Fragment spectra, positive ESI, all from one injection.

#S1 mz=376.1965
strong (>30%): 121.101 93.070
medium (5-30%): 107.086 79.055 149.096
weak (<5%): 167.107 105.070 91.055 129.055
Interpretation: C17H30NO8+; most likely C17H26O8 as [M+NH4]+. No structure assigned. tR 4.2 min.
Fragment ions: 79.055: C6H7+ | 93.070: C7H9+ | 107.086: C8H11+ | 121.101: C9H13+ | 149.096: C10H13O+

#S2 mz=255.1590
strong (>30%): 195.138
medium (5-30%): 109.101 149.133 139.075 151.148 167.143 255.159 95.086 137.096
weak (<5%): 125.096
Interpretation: Ion formula C14H23O4+; adduct and structure open. tR 4.8 min.
Fragment ions: 95.086: C7H11+ | 109.101: C8H13+ | 125.096: C8H13O+ | 137.096: C9H13O+ | 139.075: C8H11O2+ | 149.133: C11H17+ | 151.148: C11H19+ | 167.143: C11H19O+ | 195.138: C12H19O2+ | 255.159: precursor

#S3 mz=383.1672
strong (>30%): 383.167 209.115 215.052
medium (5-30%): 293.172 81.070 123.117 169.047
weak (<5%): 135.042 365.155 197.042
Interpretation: C17H28NaO8+; most likely C17H28O8 as [M+Na]+. No structure assigned. tR 4.3 min.
Fragment ions: 81.070: C6H9+ | 123.117: C9H15+ | 135.042: C6H8NaO2+ | 169.047: C6H10NaO4+ | 197.042: C7H10NaO5+ | 209.115: C10H18NaO3+ | 215.052: C7H12NaO6+ | 293.172: C15H26NaO4+ | 383.167: precursor

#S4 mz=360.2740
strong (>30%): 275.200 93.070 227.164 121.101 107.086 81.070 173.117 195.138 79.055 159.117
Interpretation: Ion formula C19H38NO5+; adduct and structure open. tR 4.6 min.
Fragment ions: 79.055: C6H7+ | 81.070: C6H9+ | 93.070: C7H9+ | 107.086: C8H11+ | 121.101: C9H13+ | 159.117: C12H15+ | 173.117: C9H17O3+ | 195.138: C12H19O2+ | 227.164: C13H23O3+ | 275.200: C18H27O2+

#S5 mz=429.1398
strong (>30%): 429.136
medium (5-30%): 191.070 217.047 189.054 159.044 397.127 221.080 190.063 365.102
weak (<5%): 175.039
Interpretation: No annotation. tR 5.4 min.

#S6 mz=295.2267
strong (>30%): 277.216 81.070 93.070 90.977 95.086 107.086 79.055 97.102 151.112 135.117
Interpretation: Ion formula C18H31O3+; adduct and structure open. tR 5.4 min.
Fragment ions: 79.055: C6H7+ | 81.070: C6H9+ | 93.070: C7H9+ | 95.086: C7H11+ | 97.102: C7H13+ | 107.086: C8H11+ | 135.117: C10H15+ | 151.112: C10H15O+ | 277.216: C18H29O2+

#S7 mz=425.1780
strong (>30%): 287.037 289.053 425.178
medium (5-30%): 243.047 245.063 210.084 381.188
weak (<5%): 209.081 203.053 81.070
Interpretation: C19H30NaO9+; most likely C19H30O9 as [M+Na]+. No structure assigned. tR 4.2 min.
Fragment ions: 243.047: C8H12NaO7+ | 245.063: C8H14NaO7+ | 287.037: C9H12NaO9+ | 289.053: C9H14NaO9+ | 381.188: C18H30NaO7+ | 425.178: precursor
Chance of each structure for C19H30O9 [M+Na]+: 0.49 C=CC(C)(CCC=C(C)C)OC1OC(COC(=O)CC(=O)O)C(O)C(O)C1O | 0.18 CC(C)=CCCC(C)=CCOC1OC(COC(=O)CC(=O)O)C(O)C(O)C1O | 0.33 other

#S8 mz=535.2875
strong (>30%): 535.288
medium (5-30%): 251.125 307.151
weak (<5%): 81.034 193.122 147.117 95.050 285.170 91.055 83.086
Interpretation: C27H44NaO9+; most likely C27H44O9 as [M+Na]+. No structure assigned. tR 4.7 min.
Fragment ions: 81.034: C5H5O+ | 83.086: C6H11+ | 91.055: C7H7+ | 95.050: C6H7O+ | 147.117: C11H15+ | 193.122: C12H17O2+ | 251.125: C12H20NaO4+ | 285.170: C15H25O5+ | 307.151: C15H24NaO5+ | 535.288: precursor

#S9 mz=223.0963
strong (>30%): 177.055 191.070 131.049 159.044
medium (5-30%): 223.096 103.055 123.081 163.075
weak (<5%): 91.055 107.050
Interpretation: C12H15O4+; most likely C12H14O4 as [M+H]+. No structure assigned. tR 4.7 min.
Fragment ions: 103.055: C8H7+ | 123.081: C8H11O+ | 131.049: C9H7O+ | 159.044: C10H7O2+ | 163.075: C10H11O2+ | 177.055: C10H9O3+ | 191.070: C11H11O3+ | 223.096: precursor
Chance of each structure for C12H14O4 [M+H]+: 0.06 dimethyl 2-benzylpropanedioate, COC(=O)C(Cc1ccccc1)C(=O)OC | 0.04 dimethyl 3,3a,6,6a-tetrahydropentalene-1,4-dicarboxylate, COC(=O)C1=CCC2C(C(=O)OC)=CCC12 | 0.90 other

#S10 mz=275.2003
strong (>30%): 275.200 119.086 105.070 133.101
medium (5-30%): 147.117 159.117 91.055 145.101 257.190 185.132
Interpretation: Ion formula C18H27O2+; adduct and structure open. Likely class: Fatty Acyls. tR 5.0 min.
Fragment ions: 91.055: C7H7+ | 105.070: C8H9+ | 119.086: C9H11+ | 133.101: C10H13+ | 145.101: C11H13+ | 147.117: C11H15+ | 159.117: C12H15+ | 185.132: C14H17+ | 257.190: C18H25O+ | 275.200: precursor

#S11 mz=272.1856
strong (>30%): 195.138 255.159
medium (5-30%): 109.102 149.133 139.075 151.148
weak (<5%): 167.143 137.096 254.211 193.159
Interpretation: Ion formula C14H26NO4+; adduct and structure open. tR 4.8 min.
Fragment ions: 109.102: C8H13+ | 139.075: C8H11O2+ | 149.133: C11H17+ | 151.148: C11H19+ | 167.143: C11H19O+ | 195.138: C12H19O2+ | 255.159: C14H23O4+

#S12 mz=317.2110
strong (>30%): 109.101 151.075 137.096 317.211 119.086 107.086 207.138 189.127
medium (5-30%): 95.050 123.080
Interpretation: C20H29O3+; most likely C20H28O3 as [M+H]+. No structure assigned. tR 5.2 min.
Fragment ions: 95.050: C6H7O+ | 107.086: C8H11+ | 109.101: C8H13+ | 119.086: C9H11+ | 123.080: C8H11O+ | 137.096: C9H13O+ | 151.075: C9H11O2+ | 189.127: C13H17O+ | 207.138: C13H19O2+ | 317.211: precursor
Chance of each structure for C20H28O3 [M+H]+: 0.18 hydroxyretinoate, CC(C=CC1=C(C)C(O)CCC1(C)C)=CC=CC(C)=CC(=O)O | 0.07 CC(C=CC1=C(C)C(=O)C(O)CC1(C)C)=CC=CC(C)=CCO | 0.05 CC(C=CC=C(C)C=CC(=O)C1(C)CC(O)CC1(C)C)=CC=O | 0.03 CC(C=CC=C(C)C=CC12OC1(C)CC(O)CC2(C)C)=CC=O (in silico) | 0.67 other

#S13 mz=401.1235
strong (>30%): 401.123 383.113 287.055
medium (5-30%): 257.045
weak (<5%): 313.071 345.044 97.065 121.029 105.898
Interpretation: C21H21O8+; most likely C21H20O8 as [M+H]+. No structure assigned. tR 4.8 min.
Fragment ions: 257.045: C14H9O5+ | 287.055: C15H11O6+ | 313.071: C17H13O6+ | 383.113: C21H19O7+ | 401.123: precursor

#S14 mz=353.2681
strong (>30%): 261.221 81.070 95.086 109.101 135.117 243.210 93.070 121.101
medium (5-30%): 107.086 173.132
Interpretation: Ion formula C21H37O4+; adduct and structure open. tR 5.1 min.
Fragment ions: 81.070: C6H9+ | 93.070: C7H9+ | 95.086: C7H11+ | 107.086: C8H11+ | 109.101: C8H13+ | 121.101: C9H13+ | 135.117: C10H15+ | 173.132: C13H17+ | 243.210: C18H27+ | 261.221: C18H29O+

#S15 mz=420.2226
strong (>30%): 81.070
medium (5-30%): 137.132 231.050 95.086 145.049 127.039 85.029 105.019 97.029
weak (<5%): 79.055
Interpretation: C19H34NO9+; most likely C19H30O9 as [M+NH4]+. No structure assigned. tR 4.2 min.
Fragment ions: 79.055: C6H7+ | 81.070: C6H9+ | 85.029: C4H5O2+ | 95.086: C7H11+ | 97.029: C5H5O2+ | 105.019: C3H5O4+ | 127.039: C6H7O3+ | 137.132: C10H17+ | 145.049: C6H9O4+ | 231.050: C9H11O7+
Chance of each structure for C19H30O9 [M+NH4]+: 0.44 C=CC(C)(CCC=C(C)C)OC1OC(COC(=O)CC(=O)O)C(O)C(O)C1O | 0.33 CC(C)=CCCC(C)=CCOC1OC(COC(=O)CC(=O)O)C(O)C(O)C1O | 0.23 other

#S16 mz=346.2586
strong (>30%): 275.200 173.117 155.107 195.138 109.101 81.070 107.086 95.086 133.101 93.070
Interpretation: C18H36NO5+; most likely C18H32O5 as [M+NH4]+. No structure assigned. tR 4.2 min.
Fragment ions: 81.070: C6H9+ | 93.070: C7H9+ | 95.086: C7H11+ | 107.086: C8H11+ | 109.101: C8H13+ | 133.101: C10H13+ | 155.107: C9H15O2+ | 173.117: C9H17O3+ | 275.200: C18H27O2+

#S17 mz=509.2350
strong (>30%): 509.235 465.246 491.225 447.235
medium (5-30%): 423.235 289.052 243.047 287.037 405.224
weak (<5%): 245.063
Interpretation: C24H38NaO10+; most likely C24H38O10 as [M+Na]+. No structure assigned. tR 4.3 min.
Fragment ions: 243.047: C8H12NaO7+ | 245.063: C8H14NaO7+ | 287.037: C9H12NaO9+ | 289.052: C9H14NaO9+ | 405.224: C21H34NaO6+ | 423.235: C21H36NaO7+ | 447.235: C23H36NaO7+ | 465.246: C23H38NaO8+ | 491.225: C24H36NaO9+ | 509.235: precursor

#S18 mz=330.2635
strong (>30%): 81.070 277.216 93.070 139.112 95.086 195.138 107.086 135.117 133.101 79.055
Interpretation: C18H36NO4+; most likely C18H32O4 as [M+NH4]+. No structure assigned. tR 5.4 min.
Fragment ions: 79.055: C6H7+ | 81.070: C6H9+ | 93.070: C7H9+ | 95.086: C7H11+ | 107.086: C8H11+ | 133.101: C10H13+ | 135.117: C10H15+ | 139.112: C9H15O+ | 277.216: C18H29O2+

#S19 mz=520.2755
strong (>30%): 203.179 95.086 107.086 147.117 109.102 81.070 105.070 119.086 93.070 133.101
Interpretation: C24H42NO11+; most likely C24H38O11 as [M+NH4]+. No structure assigned. tR 4.1 min.
Fragment ions: 81.070: C6H9+ | 93.070: C7H9+ | 95.086: C7H11+ | 105.070: C8H9+ | 107.086: C8H11+ | 109.102: C8H13+ | 119.086: C9H11+ | 133.101: C10H13+ | 147.117: C11H15+ | 203.179: C15H23+

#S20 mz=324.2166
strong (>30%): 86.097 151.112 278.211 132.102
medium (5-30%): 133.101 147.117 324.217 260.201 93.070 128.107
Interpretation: C18H29NO4, seen as [M+H]+. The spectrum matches JA-L-Ile, C(C=CCC)C1C(=O)CCC1CC(=O)NC(C(=O)O)C(C)CC (MSI level 2). No standard was run, so an isomer is possible. tR 4.8 min.
Fragment ions: 86.097: C5H12N+ | 93.070: C7H9+ | 128.107: C7H14NO+ | 132.102: C6H14NO2+ | 133.101: C10H13+ | 147.117: C11H15+ | 151.112: C10H15O+ | 260.201: C17H26NO+ | 278.211: C17H28NO2+ | 324.217: precursor

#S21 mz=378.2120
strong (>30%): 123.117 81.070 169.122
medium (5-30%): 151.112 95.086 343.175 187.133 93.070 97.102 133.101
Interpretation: C17H32NO8+; most likely C17H28O8 as [M+NH4]+. No structure assigned. tR 4.3 min.
Fragment ions: 81.070: C6H9+ | 93.070: C7H9+ | 95.086: C7H11+ | 97.102: C7H13+ | 123.117: C9H15+ | 133.101: C10H13+ | 151.112: C10H15O+ | 169.122: C10H17O2+ | 187.133: C10H19O3+ | 343.175: C17H27O7+

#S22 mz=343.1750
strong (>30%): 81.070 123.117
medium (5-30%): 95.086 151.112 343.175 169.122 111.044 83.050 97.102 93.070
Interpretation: Ion formula C17H27O7+; adduct and structure open. tR 4.3 min.
Fragment ions: 81.070: C6H9+ | 83.050: C5H7O+ | 93.070: C7H9+ | 95.086: C7H11+ | 97.102: C7H13+ | 111.044: C6H7O2+ | 123.117: C9H15+ | 151.112: C10H15O+ | 169.122: C10H17O2+ | 343.175: precursor

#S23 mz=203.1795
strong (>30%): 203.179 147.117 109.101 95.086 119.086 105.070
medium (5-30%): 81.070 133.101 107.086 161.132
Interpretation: Ion formula C15H23+; adduct and structure open. tR 4.3 min.
Fragment ions: 81.070: C6H9+ | 95.086: C7H11+ | 105.070: C8H9+ | 107.086: C8H11+ | 109.101: C8H13+ | 119.086: C9H11+ | 133.101: C10H13+ | 147.117: C11H15+ | 161.132: C12H17+ | 203.179: precursor

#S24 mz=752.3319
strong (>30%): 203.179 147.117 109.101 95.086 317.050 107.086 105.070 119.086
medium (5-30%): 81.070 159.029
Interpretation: C33H54NO18+; most likely C33H50O18 as [M+NH4]+. No structure assigned. tR 4.4 min.
Fragment ions: 81.070: C6H9+ | 95.086: C7H11+ | 105.070: C8H9+ | 107.086: C8H11+ | 109.101: C8H13+ | 119.086: C9H11+ | 147.117: C11H15+ | 159.029: C6H7O5+ | 203.179: C15H23+ | 317.050: C12H13O10+

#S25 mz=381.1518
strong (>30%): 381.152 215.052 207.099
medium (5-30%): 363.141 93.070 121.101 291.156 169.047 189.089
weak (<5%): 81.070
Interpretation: C17H26NaO8+; most likely C17H26O8 as [M+Na]+. No structure assigned. tR 4.2 min.
Fragment ions: 93.070: C7H9+ | 121.101: C9H13+ | 169.047: C6H10NaO4+ | 189.089: C10H14NaO2+ | 207.099: C10H16NaO3+ | 215.052: C7H12NaO6+ | 291.156: C15H24NaO4+ | 363.141: C17H24NaO7+ | 381.152: precursor

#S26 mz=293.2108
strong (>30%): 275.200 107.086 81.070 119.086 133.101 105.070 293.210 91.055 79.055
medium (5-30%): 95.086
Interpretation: Ion formula C18H29O3+; adduct and structure open. tR 5.2 min.
Fragment ions: 79.055: C6H7+ | 81.070: C6H9+ | 91.055: C7H7+ | 95.086: C7H11+ | 105.070: C8H9+ | 107.086: C8H11+ | 119.086: C9H11+ | 133.101: C10H13+ | 275.200: C18H27O2+ | 293.210: precursor

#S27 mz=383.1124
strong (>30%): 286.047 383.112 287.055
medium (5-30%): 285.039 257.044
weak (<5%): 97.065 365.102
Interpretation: C21H19O7+; most likely C21H18O7 as [M+H]+. No structure assigned. tR 5.0 min.
Fragment ions: 257.044: C14H9O5+ | 285.039: C15H9O6+ | 286.047: C15H10O6+• | 287.055: C15H11O6+ | 383.112: precursor

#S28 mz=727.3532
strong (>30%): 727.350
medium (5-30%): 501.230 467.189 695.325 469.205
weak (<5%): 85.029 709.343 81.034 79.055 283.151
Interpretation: Unassigned. tR 4.4 min.

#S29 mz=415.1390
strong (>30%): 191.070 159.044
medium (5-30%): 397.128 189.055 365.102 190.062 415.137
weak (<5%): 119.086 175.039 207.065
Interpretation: Ion formula C22H23O8+; adduct and structure open. tR 4.3 min.
Fragment ions: 159.044: C10H7O2+ | 189.055: C11H9O3+ | 191.070: C11H11O3+ | 365.102: C21H17O6+ | 397.128: C22H21O7+ | 415.137: precursor

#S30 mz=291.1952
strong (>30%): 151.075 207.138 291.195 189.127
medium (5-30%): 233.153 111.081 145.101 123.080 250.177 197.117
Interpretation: Ion formula C18H27O3+; adduct and structure open. tR 4.7 min.
Fragment ions: 111.081: C7H11O+ | 123.080: C8H11O+ | 145.101: C11H13+ | 151.075: C9H11O2+ | 189.127: C13H17O+ | 197.117: C11H17O3+ | 207.138: C13H19O2+ | 233.153: C15H21O2+ | 291.195: precursor

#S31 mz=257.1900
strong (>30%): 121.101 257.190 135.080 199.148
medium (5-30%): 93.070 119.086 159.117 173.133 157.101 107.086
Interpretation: Ion formula C18H25O+; adduct and structure open. Likely class: Prenol lipids. tR 5.2 min.
Fragment ions: 93.070: C7H9+ | 107.086: C8H11+ | 119.086: C9H11+ | 121.101: C9H13+ | 135.080: C9H11O+ | 157.101: C12H13+ | 159.117: C12H15+ | 173.133: C13H17+ | 199.148: C15H19+ | 257.190: precursor

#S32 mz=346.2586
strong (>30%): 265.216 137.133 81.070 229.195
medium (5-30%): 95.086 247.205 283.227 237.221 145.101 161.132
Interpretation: C18H36NO5+; most likely C18H32O5 as [M+NH4]+. No structure assigned. tR 4.8 min.
Fragment ions: 81.070: C6H9+ | 95.086: C7H11+ | 137.133: C10H17+ | 145.101: C11H13+ | 161.132: C12H17+ | 229.195: C17H25+ | 237.221: C16H29O+ | 247.205: C17H27O+ | 265.216: C17H29O2+ | 283.227: C17H31O3+
Chance of each structure for C18H32O5 [M+NH4]+: 0.14 O=C(O)CCCCCCCCCCCCCCCC(=O)C(=O)O (in silico) | 0.86 other

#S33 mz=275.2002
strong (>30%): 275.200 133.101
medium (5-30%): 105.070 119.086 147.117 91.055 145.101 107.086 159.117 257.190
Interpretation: Ion formula C18H27O2+; adduct and structure open. Likely class: Fatty Acyls. tR 4.2 min.
Fragment ions: 91.055: C7H7+ | 105.070: C8H9+ | 107.086: C8H11+ | 119.086: C9H11+ | 133.101: C10H13+ | 145.101: C11H13+ | 147.117: C11H15+ | 159.117: C12H15+ | 257.190: C18H25O+ | 275.200: precursor

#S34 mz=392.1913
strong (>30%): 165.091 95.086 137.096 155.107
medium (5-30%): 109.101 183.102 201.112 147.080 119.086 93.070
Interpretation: C17H30NO9+; most likely C17H26O9 as [M+NH4]+. No structure assigned. tR 4.2 min.
Fragment ions: 93.070: C7H9+ | 95.086: C7H11+ | 109.101: C8H13+ | 119.086: C9H11+ | 137.096: C9H13O+ | 147.080: C10H11O+ | 155.107: C9H15O2+ | 165.091: C10H13O2+ | 183.102: C10H15O3+ | 201.112: C10H17O4+

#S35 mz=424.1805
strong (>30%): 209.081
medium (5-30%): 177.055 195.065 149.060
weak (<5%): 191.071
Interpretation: C17H30NO11+; most likely C17H26O11 as [M+NH4]+. No structure assigned. tR 4.5 min.
Fragment ions: 149.060: C9H9O2+ | 177.055: C10H9O3+ | 195.065: C10H11O4+ | 209.081: C11H13O4+
Chance of each structure for C17H26O11 [M+NH4]+: 0.29 Ipolamiide, COC(=O)C1=COC(OC2OC(CO)C(O)C(O)C2O)C2C(C)(O)CCC12O | 0.06 5,9-epi-penstemoside, COC(=O)C1=COC(OC2OC(CO)C(O)C(O)C2O)C2C(C)CC(O)C12O | 0.06 Shanzhiside methyl ester, COC(=O)C1=COC(OC2OC(CO)C(O)C(O)C2O)C2C1C(O)CC2(C)O | 0.59 other

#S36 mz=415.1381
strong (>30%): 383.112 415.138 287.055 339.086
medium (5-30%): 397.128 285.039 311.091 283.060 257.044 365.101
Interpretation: Ion formula C22H23O8+; adduct and structure open. tR 4.8 min.
Fragment ions: 257.044: C14H9O5+ | 283.060: C16H11O5+ | 285.039: C15H9O6+ | 287.055: C15H11O6+ | 311.091: C18H15O5+ | 339.086: C19H15O6+ | 365.101: C21H17O6+ | 383.112: C21H19O7+ | 397.128: C22H21O7+ | 415.138: precursor

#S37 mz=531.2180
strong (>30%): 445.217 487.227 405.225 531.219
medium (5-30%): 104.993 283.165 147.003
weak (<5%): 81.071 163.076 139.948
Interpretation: Not annotated. tR 4.3 min.

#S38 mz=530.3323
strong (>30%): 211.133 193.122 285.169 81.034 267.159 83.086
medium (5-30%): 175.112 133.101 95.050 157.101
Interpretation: C27H48NO9+; most likely C27H44O9 as [M+NH4]+. No structure assigned. tR 4.7 min.
Fragment ions: 81.034: C5H5O+ | 83.086: C6H11+ | 95.050: C6H7O+ | 133.101: C10H13+ | 157.101: C12H13+ | 175.112: C12H15O+ | 193.122: C12H17O2+ | 211.133: C12H19O3+ | 267.159: C15H23O4+ | 285.169: C15H25O5+

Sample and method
Source: Stachytarpheta cayennensis
Instrument: Q Exactive
Method: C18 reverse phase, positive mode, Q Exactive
Latitude and longitude as deposited: 21.63 N, 158.05 W
Extract: methanol-water (4:1)
Material: plant
Dataset: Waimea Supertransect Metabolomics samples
